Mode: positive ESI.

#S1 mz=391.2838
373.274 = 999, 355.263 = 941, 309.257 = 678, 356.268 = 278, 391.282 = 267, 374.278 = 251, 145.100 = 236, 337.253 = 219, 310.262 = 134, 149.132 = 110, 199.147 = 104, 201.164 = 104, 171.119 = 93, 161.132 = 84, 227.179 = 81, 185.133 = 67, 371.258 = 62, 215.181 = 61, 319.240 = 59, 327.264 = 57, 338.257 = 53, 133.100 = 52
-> C24H38O4, [M+H]+: 12-Ketolithocholic acid or an isomer (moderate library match). CC(CCC(=O)O)C1CCC2C3CCC4CC(O)CCC4(C)C3CC(=O)C12C. Compound class: Lipids and lipid-like molecules / Steroids and steroid derivatives. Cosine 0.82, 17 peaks. It comes off at 303 s.
Fragment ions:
  391.282 C24H39O4+ precursor
  373.274 C24H37O3+ (H2O lost)
  355.263 C24H35O2+ (2 H2O lost)
  337.253 C24H33O+ (3 H2O lost)
  327.264 C23H35O+ (CH2O2 + H2O lost)
  319.240 C24H31+ (H8O4 lost)
  309.257 C23H33+ (CH6O4 lost)
  227.179 C17H23+
  201.164 C15H21+
  199.147 C15H19+
  161.132 C12H17+
  149.132 C11H17+
  145.100 C11H13+

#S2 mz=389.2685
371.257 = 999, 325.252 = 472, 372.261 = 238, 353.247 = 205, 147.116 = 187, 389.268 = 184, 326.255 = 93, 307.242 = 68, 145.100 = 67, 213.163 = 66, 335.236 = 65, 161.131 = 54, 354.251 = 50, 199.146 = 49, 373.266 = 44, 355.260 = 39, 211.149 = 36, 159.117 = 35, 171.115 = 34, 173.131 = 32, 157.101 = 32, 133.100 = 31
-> Ion formula C24H37O4+; adduct and structure open. Likely class: Steroids and steroid derivatives. (p = 1.00). It comes off at 308 s.
Fragment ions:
  389.268 C24H37O4+ precursor
  371.257 C24H35O3+ (H2O lost)
  353.247 C24H33O2+ (2 H2O lost)
  335.236 C24H31O+ (3 H2O lost)
  325.252 C23H33O+ (CH2O2 + H2O lost)
  307.242 C23H31+ (CH6O4 lost)
  213.163 C16H21+
  199.146 C15H19+
  161.131 C12H17+
  147.116 C11H15+
  145.100 C11H13+

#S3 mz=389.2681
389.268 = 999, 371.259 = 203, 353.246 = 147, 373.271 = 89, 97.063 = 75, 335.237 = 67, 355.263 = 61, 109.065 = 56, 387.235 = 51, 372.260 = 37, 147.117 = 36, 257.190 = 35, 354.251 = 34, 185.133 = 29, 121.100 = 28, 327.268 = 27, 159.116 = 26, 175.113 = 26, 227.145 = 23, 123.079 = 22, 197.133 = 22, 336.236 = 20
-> Ion formula C24H37O4+; adduct and structure open. Likely class: Steroids and steroid derivatives. (p = 0.99). It comes off at 295 s.
Fragment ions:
  389.268 C24H37O4+ precursor
  371.259 C24H35O3+ (H2O lost)
  353.246 C24H33O2+ (2 H2O lost)
  335.237 C24H31O+ (3 H2O lost)
  327.268 C23H35O+ (CH2O3 lost)
  257.190 C18H25O+
  197.133 C15H17+
  185.133 C14H17+
  159.116 C12H15+
  147.117 C11H15+
  123.079 C8H11O+
  121.100 C9H13+
  109.065 C7H9O+
  97.063 C6H9O+

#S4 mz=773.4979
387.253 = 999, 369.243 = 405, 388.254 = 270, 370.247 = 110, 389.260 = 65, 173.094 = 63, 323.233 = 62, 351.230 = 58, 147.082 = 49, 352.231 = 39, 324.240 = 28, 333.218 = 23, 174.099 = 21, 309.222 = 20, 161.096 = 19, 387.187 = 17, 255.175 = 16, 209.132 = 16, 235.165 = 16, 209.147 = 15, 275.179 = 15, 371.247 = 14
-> Ion formula C48H69O8+; adduct and structure open. Likely class: Steroids and steroid derivatives. (p = 0.93). It comes off at 285 s.
Fragment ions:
  387.253 C24H35O4+
  369.243 C24H33O3+
  351.230 C24H31O2+
  323.233 C23H31O+
  173.094 C12H13O+

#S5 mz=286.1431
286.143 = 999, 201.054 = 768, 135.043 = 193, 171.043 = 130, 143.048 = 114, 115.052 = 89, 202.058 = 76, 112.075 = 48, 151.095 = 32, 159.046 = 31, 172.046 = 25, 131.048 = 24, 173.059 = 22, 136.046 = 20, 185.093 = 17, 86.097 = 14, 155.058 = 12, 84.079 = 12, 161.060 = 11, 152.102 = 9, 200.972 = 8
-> Neutral formula C17H19NO3 ([M+H]+); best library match Piperine, SMILES O=C(C=CC=Cc1ccc2c(c1)OCO2)N1CCCCC1. Belongs to Alkaloids and derivatives. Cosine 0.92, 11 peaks. It comes off at 297 s.
Fragment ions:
  286.143 C17H20NO3+ precursor
  201.054 C12H9O3+ from *C(=O)C=CC=Cc1ccc2c(c1)OCO2
  173.059 C11H9O2+ from *C=CC=Cc1ccc2c(c1)OCO2
  171.043 C11H7O2+
  143.048 C10H7O+
  135.043 C8H7O2+
  115.052 C9H7+
  112.075 C6H10NO+ from *C(=O)N1CCCCC1
  86.097 C5H12N+ from *N1CCCCC1

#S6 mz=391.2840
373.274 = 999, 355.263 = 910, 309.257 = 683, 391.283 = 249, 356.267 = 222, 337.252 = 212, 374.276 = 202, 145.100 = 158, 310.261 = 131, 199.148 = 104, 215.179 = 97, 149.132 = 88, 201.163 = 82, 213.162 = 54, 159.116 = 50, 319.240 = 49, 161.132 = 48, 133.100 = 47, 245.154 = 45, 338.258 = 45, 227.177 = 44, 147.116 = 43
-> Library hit: 12-Ketolithocholic acid; C24H38O4; [M+H]+; CC(CCC(=O)O)C1CCC2C3CCC4CC(O)CCC4(C)C3CC(=O)C12C. (Lipids and lipid-like molecules > Steroids and steroid derivatives). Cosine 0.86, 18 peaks. It comes off at 304 s.
Fragment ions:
  391.283 C24H39O4+ precursor
  373.274 C24H37O3+ (H2O lost)
  355.263 C24H35O2+ (2 H2O lost)
  337.252 C24H33O+ (3 H2O lost)
  319.240 C24H31+ (H8O4 lost)
  309.257 C23H33+ (CH6O4 lost)
  245.154 C16H21O2+
  227.177 C17H23+
  215.179 C16H23+
  213.162 C16H21+
  201.163 C15H21+
  199.148 C15H19+
  161.132 C12H17+
  149.132 C11H17+
  145.100 C11H13+

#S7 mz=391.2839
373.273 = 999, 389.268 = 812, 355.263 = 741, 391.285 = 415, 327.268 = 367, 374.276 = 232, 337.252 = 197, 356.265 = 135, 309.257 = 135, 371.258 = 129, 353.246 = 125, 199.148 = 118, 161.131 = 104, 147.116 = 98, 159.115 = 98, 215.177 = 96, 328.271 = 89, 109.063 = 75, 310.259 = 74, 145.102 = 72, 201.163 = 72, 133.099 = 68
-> Ion formula C24H39O4+; adduct and structure open. Likely class: Steroids and steroid derivatives. (p = 1.00). It comes off at 293 s.
Fragment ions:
  391.285 C24H39O4+ precursor
  373.273 C24H37O3+ (H2O lost)
  355.263 C24H35O2+ (2 H2O lost)
  337.252 C24H33O+ (3 H2O lost)
  327.268 C23H35O+ (CH2O2 + H2O lost)
  309.257 C23H33+ (CH6O4 lost)
  215.177 C16H23+
  201.163 C15H21+
  199.148 C15H19+
  161.131 C12H17+
  159.115 C12H15+
  147.116 C11H15+
  145.102 C11H13+
  133.099 C10H13+
  109.063 C7H9O+

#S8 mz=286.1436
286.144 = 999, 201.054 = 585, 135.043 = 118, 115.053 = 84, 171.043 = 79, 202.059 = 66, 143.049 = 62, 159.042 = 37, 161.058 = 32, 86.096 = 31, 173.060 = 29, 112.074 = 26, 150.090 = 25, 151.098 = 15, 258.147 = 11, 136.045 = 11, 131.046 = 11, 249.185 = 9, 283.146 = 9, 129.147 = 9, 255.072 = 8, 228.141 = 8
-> [M+H]+, C17H19NO3, O=C(C=CC=Cc1ccc2c(c1)OCO2)N1CCCCC1, Piperine [level 2]. (Alkaloids and derivatives). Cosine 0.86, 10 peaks. It comes off at 297 s.
Fragment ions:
  286.144 C17H20NO3+ precursor
  201.054 C12H9O3+ from *C(=O)C=CC=Cc1ccc2c(c1)OCO2
  173.060 C11H9O2+ from *C=CC=Cc1ccc2c(c1)OCO2
  171.043 C11H7O2+
  159.042 C10H7O2+
  150.090 C9H12NO+
  143.049 C10H7O+
  135.043 C8H7O2+
  115.053 C9H7+
  112.074 C6H10NO+ from *C(=O)N1CCCCC1
  86.096 C5H12N+ from *N1CCCCC1

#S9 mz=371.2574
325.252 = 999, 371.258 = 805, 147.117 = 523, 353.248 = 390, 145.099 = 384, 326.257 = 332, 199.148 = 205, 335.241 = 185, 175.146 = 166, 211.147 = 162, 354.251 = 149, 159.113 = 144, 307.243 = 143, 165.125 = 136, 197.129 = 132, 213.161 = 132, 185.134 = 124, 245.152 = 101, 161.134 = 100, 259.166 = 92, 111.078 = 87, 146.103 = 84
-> Ion formula C24H35O3+; adduct and structure open. Likely class: Steroids and steroid derivatives. (p = 1.00). It comes off at 308 s.
Fragment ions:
  371.258 C24H35O3+ precursor
  353.248 C24H33O2+ (H2O lost)
  325.252 C23H33O+ (CH2O2 lost)
  259.166 C17H23O2+
  245.152 C16H21O2+
  213.161 C16H21+
  211.147 C16H19+
  199.148 C15H19+
  175.146 C13H19+
  147.117 C11H15+

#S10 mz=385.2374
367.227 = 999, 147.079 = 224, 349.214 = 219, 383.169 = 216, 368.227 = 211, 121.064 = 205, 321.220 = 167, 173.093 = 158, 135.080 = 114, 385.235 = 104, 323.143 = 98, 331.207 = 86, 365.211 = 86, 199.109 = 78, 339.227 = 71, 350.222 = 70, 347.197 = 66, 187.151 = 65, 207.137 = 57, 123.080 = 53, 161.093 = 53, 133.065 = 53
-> Ion formula C24H33O4+; adduct and structure open. (p = 1.00). It comes off at 277 s.
Fragment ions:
  385.235 C24H33O4+ precursor
  367.227 C24H31O3+ (H2O lost)
  349.214 C24H29O2+ (2 H2O lost)
  331.207 C24H27O+ (3 H2O lost)
  321.220 C23H29O+ (CH2O2 + H2O lost)
  207.137 C13H19O2+
  199.109 C14H15O+
  147.079 C10H11O+
  135.080 C9H11O+
  133.065 C9H9O+
  123.080 C8H11O+
  121.064 C8H9O+

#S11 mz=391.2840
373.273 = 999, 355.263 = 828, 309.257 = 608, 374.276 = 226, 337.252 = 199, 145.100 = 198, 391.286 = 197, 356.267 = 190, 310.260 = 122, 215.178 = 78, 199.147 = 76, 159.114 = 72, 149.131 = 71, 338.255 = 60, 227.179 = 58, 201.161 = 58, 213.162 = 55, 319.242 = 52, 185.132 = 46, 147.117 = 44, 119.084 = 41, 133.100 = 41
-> [M+H]+ of C24H38O4. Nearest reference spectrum 12-Ketolithocholic acid, CC(CCC(=O)O)C1CCC2C3CCC4CC(O)CCC4(C)C3CC(=O)C12C; the fit is partial, so an isomer is as likely. Belongs to Steroids and steroid derivatives. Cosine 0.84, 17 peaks. It comes off at 305 s.
Fragment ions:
  391.286 C24H39O4+ precursor
  373.273 C24H37O3+ (H2O lost)
  355.263 C24H35O2+ (2 H2O lost)
  337.252 C24H33O+ (3 H2O lost)
  319.242 C24H31+ (H8O4 lost)
  309.257 C23H33+ (CH6O4 lost)
  227.179 C17H23+
  215.178 C16H23+
  213.162 C16H21+
  201.161 C15H21+
  199.147 C15H19+
  149.131 C11H17+
  145.100 C11H13+

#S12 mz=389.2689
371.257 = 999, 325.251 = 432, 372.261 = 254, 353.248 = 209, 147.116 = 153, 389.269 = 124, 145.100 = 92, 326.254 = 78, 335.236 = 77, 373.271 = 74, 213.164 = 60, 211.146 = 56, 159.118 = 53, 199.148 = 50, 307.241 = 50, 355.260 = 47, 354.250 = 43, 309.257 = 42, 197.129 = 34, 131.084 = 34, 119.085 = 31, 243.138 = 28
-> Ion formula C24H37O4+; adduct and structure open. Likely class: Steroids and steroid derivatives. (p = 1.00). It comes off at 307 s.
Fragment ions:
  389.269 C24H37O4+ precursor
  371.257 C24H35O3+ (H2O lost)
  353.248 C24H33O2+ (2 H2O lost)
  335.236 C24H31O+ (3 H2O lost)
  325.251 C23H33O+ (CH2O2 + H2O lost)
  309.257 C23H33+ (CH4O4 lost)
  307.241 C23H31+ (CH6O4 lost)
  213.164 C16H21+
  211.146 C16H19+
  199.148 C15H19+
  147.116 C11H15+
  145.100 C11H13+

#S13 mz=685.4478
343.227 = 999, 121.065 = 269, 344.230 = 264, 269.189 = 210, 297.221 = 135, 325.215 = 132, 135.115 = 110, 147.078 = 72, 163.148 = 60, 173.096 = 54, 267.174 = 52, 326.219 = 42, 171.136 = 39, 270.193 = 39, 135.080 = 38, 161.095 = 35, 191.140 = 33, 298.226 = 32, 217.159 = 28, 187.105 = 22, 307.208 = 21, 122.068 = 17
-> Ion formula C44H61O6+; adduct and structure open. Likely class: Steroids and steroid derivatives. (p = 0.93). It comes off at 300 s.
Fragment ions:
  343.227 C22H31O3+
  325.215 C22H29O2+
  297.221 C21H29O+
  269.189 C19H25O+
  267.174 C19H23O+
  173.096 C12H13O+
  163.148 C12H19+
  147.078 C10H11O+
  135.115 C10H15+
  121.065 C8H9O+

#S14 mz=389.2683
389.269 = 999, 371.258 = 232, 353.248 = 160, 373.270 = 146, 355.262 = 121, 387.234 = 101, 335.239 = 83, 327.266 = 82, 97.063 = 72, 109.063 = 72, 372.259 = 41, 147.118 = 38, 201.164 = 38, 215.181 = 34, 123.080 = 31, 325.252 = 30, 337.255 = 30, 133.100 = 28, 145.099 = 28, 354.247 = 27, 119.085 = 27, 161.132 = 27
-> Ion formula C24H37O4+; adduct and structure open. Likely class: Steroids and steroid derivatives. (p = 1.00). It comes off at 294 s.
Fragment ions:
  389.269 C24H37O4+ precursor
  371.258 C24H35O3+ (H2O lost)
  353.248 C24H33O2+ (2 H2O lost)
  327.266 C23H35O+ (CH2O3 lost)
  325.252 C23H33O+ (CH2O2 + H2O lost)
  201.164 C15H21+
  161.132 C12H17+
  133.100 C10H13+
  123.080 C8H11O+
  119.085 C9H11+
  109.063 C7H9O+
  97.063 C6H9O+

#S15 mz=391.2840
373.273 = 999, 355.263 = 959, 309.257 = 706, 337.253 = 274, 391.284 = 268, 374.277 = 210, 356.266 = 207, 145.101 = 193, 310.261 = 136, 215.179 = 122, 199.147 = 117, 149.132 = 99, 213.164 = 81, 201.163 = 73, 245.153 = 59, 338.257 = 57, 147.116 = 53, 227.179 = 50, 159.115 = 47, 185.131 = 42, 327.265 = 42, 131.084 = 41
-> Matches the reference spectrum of 12-Ketolithocholic acid. Formula C24H38O4, ion [M+H]+, structure CC(CCC(=O)O)C1CCC2C3CCC4CC(O)CCC4(C)C3CC(=O)C12C. Compound class: Lipids and lipid-like molecules > Steroids and steroid derivatives. It comes off at 303 s.
Fragment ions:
  391.284 C24H39O4+ precursor
  373.273 C24H37O3+ (H2O lost)
  355.263 C24H35O2+ (2 H2O lost)
  337.253 C24H33O+ (3 H2O lost)
  327.265 C23H35O+ (CH2O2 + H2O lost)
  309.257 C23H33+ (CH6O4 lost)
  245.153 C16H21O2+
  227.179 C17H23+
  215.179 C16H23+
  213.164 C16H21+
  201.163 C15H21+
  199.147 C15H19+
  185.131 C14H17+
  159.115 C12H15+
  149.132 C11H17+
  147.116 C11H15+
  145.101 C11H13+
  131.084 C10H11+

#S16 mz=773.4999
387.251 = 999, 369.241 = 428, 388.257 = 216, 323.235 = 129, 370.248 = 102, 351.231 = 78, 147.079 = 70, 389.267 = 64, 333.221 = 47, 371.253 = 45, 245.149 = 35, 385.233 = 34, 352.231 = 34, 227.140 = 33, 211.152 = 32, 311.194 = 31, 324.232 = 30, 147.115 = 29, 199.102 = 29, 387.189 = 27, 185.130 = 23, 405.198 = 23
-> Ion formula C48H69O8+; adduct and structure open. Likely class: Steroids and steroid derivatives. (p = 0.93). It comes off at 286 s.
Fragment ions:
  389.267 C24H37O4+
  387.251 C24H35O4+
  369.241 C24H33O3+
  351.231 C24H31O2+
  333.221 C24H29O+
  323.235 C23H31O+
  147.079 C10H11O+

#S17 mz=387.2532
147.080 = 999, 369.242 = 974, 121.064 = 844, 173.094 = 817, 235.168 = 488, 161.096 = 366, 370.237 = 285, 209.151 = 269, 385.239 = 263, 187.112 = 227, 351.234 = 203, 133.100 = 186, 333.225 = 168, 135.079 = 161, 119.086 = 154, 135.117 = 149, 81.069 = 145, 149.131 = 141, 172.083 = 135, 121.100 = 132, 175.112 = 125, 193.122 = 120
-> Ion formula C24H35O4+; adduct and structure open. Likely class: Steroids and steroid derivatives. (p = 0.93). It comes off at 282 s.
Fragment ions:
  369.242 C24H33O3+ (H2O lost)
  235.168 C15H23O2+
  209.151 C13H21O2+
  193.122 C12H17O2+
  187.112 C13H15O+
  175.112 C12H15O+
  173.094 C12H13O+
  161.096 C11H13O+
  149.131 C11H17+
  147.080 C10H11O+
  135.117 C10H15+
  135.079 C9H11O+
  133.100 C10H13+
  121.100 C9H13+
  121.064 C8H9O+
  119.086 C9H11+
  81.069 C6H9+

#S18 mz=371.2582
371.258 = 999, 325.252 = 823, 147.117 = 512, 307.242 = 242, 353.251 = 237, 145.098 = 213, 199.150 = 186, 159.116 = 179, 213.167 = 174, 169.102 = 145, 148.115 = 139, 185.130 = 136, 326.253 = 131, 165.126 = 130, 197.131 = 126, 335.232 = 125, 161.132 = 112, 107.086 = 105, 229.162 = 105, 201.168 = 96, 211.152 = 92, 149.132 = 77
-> Ion formula C24H35O3+; adduct and structure open. Likely class: Steroids and steroid derivatives. (p = 1.00). It comes off at 307 s.
Chance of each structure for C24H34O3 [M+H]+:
  CC(CCC(=O)O)C1CCC2C3C=CC4C=CCCC4(C)C3CC(=O)C12C (in silico) 0.10
  3-Oxo-5beta-chola-8(14),11-dien-24-oic Acid, CC(CCC(=O)O)C1CCC2=C3CCC4CC(=O)CCC4(C)C3C=CC21C 0.04
  none of these 0.86
Fragment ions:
  371.258 C24H35O3+ precursor
  335.232 C24H31O+ (2 H2O lost)
  325.252 C23H33O+ (CH2O2 lost)
  307.242 C23H31+ (CH2O2 + H2O lost)
  197.131 C15H17+
  165.126 C11H17O+
  161.132 C12H17+
  159.116 C12H15+
  149.132 C11H17+
  147.117 C11H15+
  107.086 C8H11+

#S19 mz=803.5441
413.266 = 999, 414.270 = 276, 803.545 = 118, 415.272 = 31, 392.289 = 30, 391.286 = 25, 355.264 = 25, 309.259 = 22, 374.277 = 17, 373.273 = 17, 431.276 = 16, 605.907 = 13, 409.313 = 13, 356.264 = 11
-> Ion formula C48H76NaO8+; adduct and structure open. Likely class: Steroids and steroid derivatives. (p = 1.00). It comes off at 304 s.

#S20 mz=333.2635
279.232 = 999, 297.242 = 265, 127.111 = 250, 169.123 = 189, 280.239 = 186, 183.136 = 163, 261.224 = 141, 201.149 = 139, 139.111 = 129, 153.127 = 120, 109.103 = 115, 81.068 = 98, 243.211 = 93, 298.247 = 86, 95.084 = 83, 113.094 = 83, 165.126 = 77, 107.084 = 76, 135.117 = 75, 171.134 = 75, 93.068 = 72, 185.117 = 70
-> Ion C18H37O5+, likely [M+H]+ of C18H36O5; structure open. Likely class: Fatty Acyls. (p = 0.95). It comes off at 286 s.
Chance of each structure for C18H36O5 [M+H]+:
  10,11,12-trihydroxyoctadecanoic acid, CCCCCCC(O)C(O)C(O)CCCCCCCCC(=O)O 0.09
  9,11,12-trihydroxyoctadecanoic acid, CCCCCCC(O)C(O)CC(O)CCCCCCCC(=O)O 0.04
  9,10,12-trihydroxyoctadecanoic acid, CCCCCCC(O)CC(O)C(O)CCCCCCCC(=O)O 0.04
  Isophloionolic acid, O=C(O)CCCCCCCC(O)C(O)CCCCCCCCO 0.03
  none of these 0.80
Fragment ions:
  297.242 C18H33O3+ (2 H2O lost)
  279.232 C18H31O2+ (3 H2O lost)
  243.211 C18H27+ (H10O5 lost)
  201.149 C11H21O3+
  183.136 C11H19O2+
  165.126 C11H17O+
  153.127 C10H17O+
  139.111 C9H15O+
  135.117 C10H15+
  127.111 C8H15O+
  95.084 C7H11+

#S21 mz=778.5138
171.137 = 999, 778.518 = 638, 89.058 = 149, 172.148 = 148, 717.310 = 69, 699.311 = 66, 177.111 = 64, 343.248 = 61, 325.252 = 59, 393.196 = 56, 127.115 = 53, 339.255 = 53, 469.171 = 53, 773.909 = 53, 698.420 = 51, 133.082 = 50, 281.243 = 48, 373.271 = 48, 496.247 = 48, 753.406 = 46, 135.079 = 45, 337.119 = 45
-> Ion formula C36H76NO16+; adduct and structure open. This ion alone may not settle the call. (p = 0.94). It comes off at 302 s.
Fragment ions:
  778.518 C36H76NO16+ precursor
  469.171 C15H33O16+
  373.271 C24H37O3+
  325.252 C23H33O+
  177.111 C8H17O4+
  171.137 C10H19O2+
  135.079 C9H11O+
  89.058 C4H9O2+

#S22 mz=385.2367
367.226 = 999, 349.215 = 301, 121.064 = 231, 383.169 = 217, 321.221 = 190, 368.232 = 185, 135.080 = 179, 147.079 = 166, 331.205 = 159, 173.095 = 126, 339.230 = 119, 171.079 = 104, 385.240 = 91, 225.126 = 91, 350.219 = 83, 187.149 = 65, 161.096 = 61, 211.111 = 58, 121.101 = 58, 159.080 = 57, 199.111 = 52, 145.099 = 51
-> Ion formula C24H33O4+; adduct and structure open. (p = 1.00). It comes off at 276 s.
Fragment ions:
  385.240 C24H33O4+ precursor
  367.226 C24H31O3+ (H2O lost)
  349.215 C24H29O2+ (2 H2O lost)
  339.230 C23H31O2+ (CH2O2 lost)
  331.205 C24H27O+ (3 H2O lost)
  321.221 C23H29O+ (CH2O2 + H2O lost)
  225.126 C16H17O+
  211.111 C15H15O+
  199.111 C14H15O+
  173.095 C12H13O+
  171.079 C12H11O+
  161.096 C11H13O+
  159.080 C11H11O+
  147.079 C10H11O+
  135.080 C9H11O+
  121.101 C9H13+
  121.064 C8H9O+

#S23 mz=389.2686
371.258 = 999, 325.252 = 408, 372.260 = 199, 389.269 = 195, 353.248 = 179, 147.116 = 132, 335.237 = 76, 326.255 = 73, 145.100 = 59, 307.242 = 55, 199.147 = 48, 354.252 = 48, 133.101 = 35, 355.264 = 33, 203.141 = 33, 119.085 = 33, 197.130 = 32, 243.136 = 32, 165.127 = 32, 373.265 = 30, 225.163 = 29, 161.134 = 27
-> Ion formula C24H37O4+; adduct and structure open. Likely class: Steroids and steroid derivatives. (p = 1.00). It comes off at 309 s.
Fragment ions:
  389.269 C24H37O4+ precursor
  371.258 C24H35O3+ (H2O lost)
  353.248 C24H33O2+ (2 H2O lost)
  335.237 C24H31O+ (3 H2O lost)
  325.252 C23H33O+ (CH2O2 + H2O lost)
  307.242 C23H31+ (CH6O4 lost)
  199.147 C15H19+
  147.116 C11H15+
  145.100 C11H13+

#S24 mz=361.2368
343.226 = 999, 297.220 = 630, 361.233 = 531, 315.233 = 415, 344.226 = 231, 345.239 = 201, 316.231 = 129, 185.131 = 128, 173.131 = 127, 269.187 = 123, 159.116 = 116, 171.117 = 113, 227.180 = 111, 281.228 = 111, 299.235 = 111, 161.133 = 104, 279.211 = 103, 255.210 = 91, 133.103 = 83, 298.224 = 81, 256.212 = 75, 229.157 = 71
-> Ion C22H33O4+, likely [M+H]+ of C22H32O4; structure open. (p = 0.93). It comes off at 280 s.
Chance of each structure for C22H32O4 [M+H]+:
  CC(C(=O)O)C1CCC2C3CCC4CC5CCC4(C)C3(O5)C(=O)CC12C 0.10
  CC(=O)C1(O)CCC2C3CC=C4CC(OC=O)CCC4(C)C3CCC21C 0.03
  CC(=O)C1(C(=O)O)CCC2C3CC=C4CC(O)CCC4(C)C3CCC21C 0.03
  none of these 0.84
Fragment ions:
  361.233 C22H33O4+ precursor
  343.226 C22H31O3+ (H2O lost)
  299.235 C21H31O+ (CH2O3 lost)
  297.220 C21H29O+ (CH2O2 + H2O lost)
  279.211 C21H27+ (CH6O4 lost)
  269.187 C19H25O+ (C3H8O3 lost)
  255.210 C19H27+
  229.157 C16H21O+
  227.180 C17H23+
  185.131 C14H17+
  173.131 C13H17+
  171.117 C13H15+
  159.116 C12H15+

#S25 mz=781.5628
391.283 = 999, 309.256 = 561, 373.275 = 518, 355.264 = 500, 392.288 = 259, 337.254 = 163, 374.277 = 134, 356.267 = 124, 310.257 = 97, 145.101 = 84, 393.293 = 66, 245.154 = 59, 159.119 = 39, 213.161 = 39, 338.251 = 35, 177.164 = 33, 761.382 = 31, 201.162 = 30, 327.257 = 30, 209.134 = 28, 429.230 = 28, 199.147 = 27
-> Ion formula C48H77O8+; adduct and structure open. Likely class: Steroids and steroid derivatives. (p = 1.00). It comes off at 305 s.
Fragment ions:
  391.283 C24H39O4+
  373.275 C24H37O3+
  355.264 C24H35O2+
  337.254 C24H33O+
  309.256 C23H33+
  245.154 C16H21O2+
  145.101 C11H13+

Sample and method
Species: Homo sapiens
MS platform: maXis
Study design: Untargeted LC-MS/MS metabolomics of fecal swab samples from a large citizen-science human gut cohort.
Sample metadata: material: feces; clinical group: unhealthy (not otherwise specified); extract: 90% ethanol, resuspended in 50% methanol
Title: AmericanGut3K dataset
Tags: Fecal
